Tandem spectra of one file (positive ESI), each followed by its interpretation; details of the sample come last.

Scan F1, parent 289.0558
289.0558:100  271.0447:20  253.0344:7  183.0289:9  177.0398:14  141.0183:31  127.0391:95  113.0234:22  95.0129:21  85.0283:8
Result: Composition C11H13O9+; not identified further. Confidence 0.95. Observed at 4.4 min. CE 30.
Annotated peaks: 85.0283 C4H5O2+; 95.0129 C5H3O2+ loss of C6H10O7; 113.0234 C5H5O3+ loss of C6H8O6; 127.0391 C6H7O3+ loss of C5H6O6; 141.0183 C6H5O4+ loss of C5H8O5; 177.0398 C6H9O6+ loss of C5H4O3; 183.0289 C8H7O5+ loss of C3H6O4; 253.0344 C11H9O7+ loss of 2 H2O; 271.0447 C11H11O8+ loss of H2O; 289.0558 C11H13O9+ (precursor)

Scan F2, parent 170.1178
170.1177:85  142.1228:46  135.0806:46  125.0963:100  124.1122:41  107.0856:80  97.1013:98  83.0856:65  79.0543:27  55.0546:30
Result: Composition C9H16NO2+; not identified further. Confidence 1.00. Observed at 4.4 min. CE 30.
Annotated peaks: 55.0546 C4H7+ loss of C5H9NO2; 79.0543 C6H7+ loss of C3H9NO2; 83.0856 C6H11+ loss of C3H5NO2; 97.1013 C7H13+ loss of C2H3NO2; 107.0856 C8H11+ loss of CH5NO2; 124.1122 C8H14N+ loss of CH2O2; 125.0963 C8H13O+ loss of CH3NO; 135.0806 C9H11O+ loss of H2O + NH3; 142.1228 C8H16NO+ loss of CO; 170.1177 C9H16NO2+ (precursor)

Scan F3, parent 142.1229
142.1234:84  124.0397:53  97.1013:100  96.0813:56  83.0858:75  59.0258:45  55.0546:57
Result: Composition C8H16NO+; not identified further. Confidence 1.00. Observed at 4.4 min. CE 30.
Candidates for C8H17NO2 [M+H-H2O]+, with the chance of each: Pregabalin, CC(C)CC(CN)CC(=O)O (0.07); 3-aminooctanoic acid, CCCCCC(N)CC(=O)O (0.03); not listed (0.90)
Annotated peaks: 55.0546 C4H7+ loss of C4H9NO; 83.0858 C6H11+ loss of C2H5NO; 96.0813 C6H10N+ loss of C2H6O; 97.1013 C7H13+ loss of CH3NO; 142.1234 C8H16NO+ (precursor)

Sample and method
Organism or sample type: Arabidopsis thaliana
Acquired on: Thermo Q Exactive HF hybrid Orbitrap
Method: HILIC amide, positive mode
Material: plant tissue
Study: Arabidopsis Nit1 knockout metabolomics
Accession: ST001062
